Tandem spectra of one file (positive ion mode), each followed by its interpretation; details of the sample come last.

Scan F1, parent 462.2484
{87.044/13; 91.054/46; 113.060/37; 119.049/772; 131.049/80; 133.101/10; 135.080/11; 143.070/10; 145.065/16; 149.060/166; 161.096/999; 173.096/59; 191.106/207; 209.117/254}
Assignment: The ion is C25H36NO7+. RT = 263 s

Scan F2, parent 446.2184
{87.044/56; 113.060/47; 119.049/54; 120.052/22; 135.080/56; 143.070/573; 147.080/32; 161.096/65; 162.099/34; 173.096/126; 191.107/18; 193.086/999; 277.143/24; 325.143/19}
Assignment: Likely formula C24H28O7 ([M+NH4]+, ion C24H32NO7+). RT = 264 s.
Structure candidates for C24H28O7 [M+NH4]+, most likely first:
  0.14 C=C(C)C(=O)OCC(O)COc1ccc(C(C)(C)c2ccc(OCC(=O)O)cc2)cc1 (in silico)
  0.86 not listed

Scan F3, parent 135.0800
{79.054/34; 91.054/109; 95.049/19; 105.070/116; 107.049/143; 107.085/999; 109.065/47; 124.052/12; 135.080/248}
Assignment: The ion is C9H11O+. Possibly formed in the source. RT = 267 s

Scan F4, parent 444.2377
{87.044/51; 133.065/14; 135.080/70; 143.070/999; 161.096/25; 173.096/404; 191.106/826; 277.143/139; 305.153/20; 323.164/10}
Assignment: The ion is C25H34NO6+. RT = 290 s

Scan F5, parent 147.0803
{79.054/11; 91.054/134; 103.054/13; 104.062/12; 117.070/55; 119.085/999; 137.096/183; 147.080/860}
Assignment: The ion is C10H11O+. RT = 293 s

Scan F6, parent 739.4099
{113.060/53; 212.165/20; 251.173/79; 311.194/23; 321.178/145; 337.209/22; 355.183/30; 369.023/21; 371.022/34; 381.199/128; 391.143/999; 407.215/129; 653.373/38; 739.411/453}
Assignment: No annotation. RT = 297 s

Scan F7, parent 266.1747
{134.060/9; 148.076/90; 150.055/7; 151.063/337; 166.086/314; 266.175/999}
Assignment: Likely formula C15H23NO3 ([M+H]+, ion C15H24NO3+). RT = 300 s.
Structure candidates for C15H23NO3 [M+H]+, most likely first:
  0.46 2-butoxyethyl 4-(dimethylamino)benzoate, CCCCOCCOC(=O)c1ccc(N(C)C)cc1
  0.23 6-hydroxyhexyl 4-(dimethylamino)benzoate, CN(C)c1ccc(C(=O)OCCCCCCO)cc1
  0.31 not listed

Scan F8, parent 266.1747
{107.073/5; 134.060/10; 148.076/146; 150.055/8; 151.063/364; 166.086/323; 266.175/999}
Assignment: Likely formula C15H23NO3 ([M+H]+, ion C15H24NO3+). RT = 306 s.
Structure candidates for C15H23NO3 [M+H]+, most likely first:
  0.46 2-butoxyethyl 4-(dimethylamino)benzoate, CCCCOCCOC(=O)c1ccc(N(C)C)cc1
  0.23 6-hydroxyhexyl 4-(dimethylamino)benzoate, CN(C)c1ccc(C(=O)OCCCCCCO)cc1
  0.31 not listed

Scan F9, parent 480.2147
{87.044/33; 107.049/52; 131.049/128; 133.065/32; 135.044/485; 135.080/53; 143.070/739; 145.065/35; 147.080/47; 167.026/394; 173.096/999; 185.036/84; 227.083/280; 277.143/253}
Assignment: Likely formula C25H31ClO6 ([M+NH4]+, ion C25H35ClNO6+). RT = 307 s.
Structure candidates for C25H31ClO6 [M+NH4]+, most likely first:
  0.22 C=C(C)C(=O)OCC(O)COc1ccc(C(C)(C)c2ccc(OCC(O)CCl)cc2)cc1 (in silico)
  0.78 not listed

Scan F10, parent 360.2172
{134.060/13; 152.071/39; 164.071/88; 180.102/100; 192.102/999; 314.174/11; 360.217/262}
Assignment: The ion is C21H30NO4+. RT = 308 s

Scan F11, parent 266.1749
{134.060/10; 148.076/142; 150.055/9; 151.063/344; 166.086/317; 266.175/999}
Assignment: Likely formula C15H23NO3 ([M+H]+, ion C15H24NO3+). Class: Benzene and substituted derivatives. RT = 313 s.
Structure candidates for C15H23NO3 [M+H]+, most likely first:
  0.46 2-butoxyethyl 4-(dimethylamino)benzoate, CCCCOCCOC(=O)c1ccc(N(C)C)cc1
  0.23 6-hydroxyhexyl 4-(dimethylamino)benzoate, CN(C)c1ccc(C(=O)OCCCCCCO)cc1
  0.31 not listed

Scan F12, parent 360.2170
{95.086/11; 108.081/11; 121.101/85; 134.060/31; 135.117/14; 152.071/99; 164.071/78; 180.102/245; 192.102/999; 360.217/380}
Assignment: The ion is C21H30NO4+. RT = 316 s

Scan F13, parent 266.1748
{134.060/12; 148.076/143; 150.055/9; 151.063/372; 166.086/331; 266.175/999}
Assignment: Likely formula C15H23NO3 ([M+H]+, ion C15H24NO3+). RT = 319 s.
Structure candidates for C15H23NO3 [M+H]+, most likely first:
  0.46 2-butoxyethyl 4-(dimethylamino)benzoate, CCCCOCCOC(=O)c1ccc(N(C)C)cc1
  0.23 6-hydroxyhexyl 4-(dimethylamino)benzoate, CN(C)c1ccc(C(=O)OCCCCCCO)cc1
  0.31 not listed

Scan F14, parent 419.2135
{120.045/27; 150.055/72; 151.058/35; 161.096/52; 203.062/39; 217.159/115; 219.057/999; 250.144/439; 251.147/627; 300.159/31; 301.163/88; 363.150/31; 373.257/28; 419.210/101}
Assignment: No annotation. RT = 322 s

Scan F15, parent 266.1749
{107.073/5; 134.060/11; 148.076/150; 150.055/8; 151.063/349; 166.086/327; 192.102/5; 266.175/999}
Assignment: Likely formula C15H23NO3 ([M+H]+, ion C15H24NO3+). RT = 325 s.
Structure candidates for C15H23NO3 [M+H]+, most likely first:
  0.46 2-butoxyethyl 4-(dimethylamino)benzoate, CCCCOCCOC(=O)c1ccc(N(C)C)cc1
  0.23 6-hydroxyhexyl 4-(dimethylamino)benzoate, CN(C)c1ccc(C(=O)OCCCCCCO)cc1
  0.31 not listed

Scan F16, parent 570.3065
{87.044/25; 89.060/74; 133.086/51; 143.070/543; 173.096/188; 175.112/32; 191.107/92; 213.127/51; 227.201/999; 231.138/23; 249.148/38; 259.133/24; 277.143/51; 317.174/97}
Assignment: Likely formula C32H40O8 ([M+NH4]+, ion C32H44NO8+). Class: Benzene and substituted derivatives. RT = 327 s

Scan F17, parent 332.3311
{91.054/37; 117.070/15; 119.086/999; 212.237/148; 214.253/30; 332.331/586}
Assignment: The ion is C23H42N+. Class: Benzene and substituted derivatives. RT = 327 s

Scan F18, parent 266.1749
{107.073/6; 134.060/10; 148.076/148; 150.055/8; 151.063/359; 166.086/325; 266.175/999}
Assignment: Likely formula C15H23NO3 ([M+H]+, ion C15H24NO3+). RT = 331 s.
Structure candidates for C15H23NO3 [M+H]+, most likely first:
  0.46 2-butoxyethyl 4-(dimethylamino)benzoate, CCCCOCCOC(=O)c1ccc(N(C)C)cc1
  0.23 6-hydroxyhexyl 4-(dimethylamino)benzoate, CN(C)c1ccc(C(=O)OCCCCCCO)cc1
  0.31 not listed

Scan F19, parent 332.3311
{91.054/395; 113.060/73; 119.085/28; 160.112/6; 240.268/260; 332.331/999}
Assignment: [M]+ of C23H42N: Benzyl-dimethyl-tetradecylammonium, CCCCCCCCCCCCCC[N+](C)(C)Cc1ccccc1, or an isomer much like it. Class: Benzene and substituted derivatives. RT = 333 s.
Structure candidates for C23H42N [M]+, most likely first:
  0.97 Benzyl-dimethyl-tetradecylammonium, CCCCCCCCCCCCCC[N+](C)(C)Cc1ccccc1
  0.03 not listed

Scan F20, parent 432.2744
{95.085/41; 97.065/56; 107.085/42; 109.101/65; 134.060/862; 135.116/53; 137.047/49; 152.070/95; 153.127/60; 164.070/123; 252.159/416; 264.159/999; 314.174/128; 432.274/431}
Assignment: The ion is C25H38NO5+. RT = 339 s

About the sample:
Sample origin: Homo sapiens
Mass spectrometer: Q Exactive
Study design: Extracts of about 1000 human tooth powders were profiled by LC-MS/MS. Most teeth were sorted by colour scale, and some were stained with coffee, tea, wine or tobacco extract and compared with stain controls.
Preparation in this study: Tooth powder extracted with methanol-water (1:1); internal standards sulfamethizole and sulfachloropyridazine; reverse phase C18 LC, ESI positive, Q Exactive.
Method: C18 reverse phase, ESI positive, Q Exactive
Material: tooth powder
Extract: methanol-water (1:1)
Clinical group: no disease reported
Study: phase2 1000 teeth
